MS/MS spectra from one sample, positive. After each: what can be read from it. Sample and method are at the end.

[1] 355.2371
80.9383	8
86.0599	58	C4H8NO+
98.0599	16	C5H8NO+
138.0908	14	C8H12NO+
145.1011	100	C11H13+
159.1162	11	C12H15+
205.0835	61
270.1863	13
337.1790	15
-> Composition C22H31N2O2+; not identified further. tR 5.2 min.

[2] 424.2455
62.0604	25	C2H8NO+
67.0546	4
69.0703	5	C5H9+
81.0698	4	C6H9+
83.0854	5	C6H11+
93.0694	4
95.0855	5	C7H11+
109.1012	4
112.1164	4
121.1009	7	C9H13+
155.0100	6	C3H8O5P+
209.1907	5	C14H25O+
252.2316	10	C16H30NO+
283.2263	100	C17H31O3+
-> LPE 14:1, C19H38NO7P, [M+H]+; lysophosphatidylethanolamine by its class-specific fragments. The chain is known only by its carbons and double bonds. tR 5.2 min.

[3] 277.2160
81.0700	20	C6H9+
93.0699	35	C7H9+
105.0698	25	C8H9+
107.0855	16	C8H11+
119.0854	26	C9H11+
121.1011	26	C9H13+
133.1010	43	C10H13+
135.1164	17	C10H15+
147.1167	27	C11H15+
193.1223	17	C12H17O2+
207.1374	18	C13H19O2+
217.1953	43	C16H25+
259.2058	19	C18H27O+
277.2160	100	C18H29O2+ (precursor)
-> Composition C18H29O2+; not identified further. tR 5.2 min.

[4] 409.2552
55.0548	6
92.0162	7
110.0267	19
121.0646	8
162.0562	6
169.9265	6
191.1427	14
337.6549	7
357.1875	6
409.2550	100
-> Unknown. tR 5.3 min.

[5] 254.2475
55.0547	6	C4H7+
56.0499	9	C3H6N+
57.0704	4	C4H9+
67.0545	7	C5H7+
69.0702	8	C5H9+
79.0543	3	C6H7+
81.0699	8	C6H9+
83.0856	7	C6H11+
93.0698	6	C7H9+
95.0854	7	C7H11+
97.1012	4	C7H13+
224.2371	17	C15H30N+
236.2368	12	C16H30N+
254.2476	100	C16H32NO+ (precursor)
-> Composition C16H32NO+; not identified further. tR 5.3 min.

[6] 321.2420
57.0703	10	C4H9+
67.0545	17	C5H7+
81.0699	16	C6H9+
95.0854	16	C7H11+
107.0855	18	C8H11+
109.1011	15	C8H13+
119.0854	13	C9H11+
121.1009	16	C9H13+
133.1009	17	C10H13+
145.1009	10	C11H13+
275.2366	14	C19H31O+
285.2214	14	C20H29O+
303.2316	100	C20H31O2+
321.2401	26	C20H33O3+ (precursor)
-> C20H33O3+; most likely C20H32O3 as [M+H]+. No structure assigned. tR 5.3 min.

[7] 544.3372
60.0814	4
86.0962	23	C5H12N+
104.1068	100	C5H14NO+
146.9814	6	C2H5NaO4P+
177.8376	4
184.0730	52
257.0652	4
312.2808	5
361.2733	7	C23H37O3+
366.2475	5
485.2617	35
544.3317	6	C26H52NNaO7P+ (precursor)
-> C26H52NNaO7P+; most likely C26H52NO7P as [M+Na]+. No structure assigned. Likely class: Glycerophospholipids. tR 5.3 min.

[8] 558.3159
67.0545	2
86.0964	15	C5H12N+
95.0853	3
104.1068	100	C5H14NO+
130.1281	2
146.9816	11	C2H5NaO4P+
164.9919	5	C2H7NaO5P+
221.0170	3
375.2506	5	C21H36NaO4+
499.2418	32	C23H41NaO8P+
-> C26H50NNaO8P+; most likely C26H50NO8P as [M+Na]+. No structure assigned. Likely class: Glycerophospholipids. tR 5.4 min.

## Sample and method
Source given for the study: environmental samples
MS platform: Q Exactive
Sample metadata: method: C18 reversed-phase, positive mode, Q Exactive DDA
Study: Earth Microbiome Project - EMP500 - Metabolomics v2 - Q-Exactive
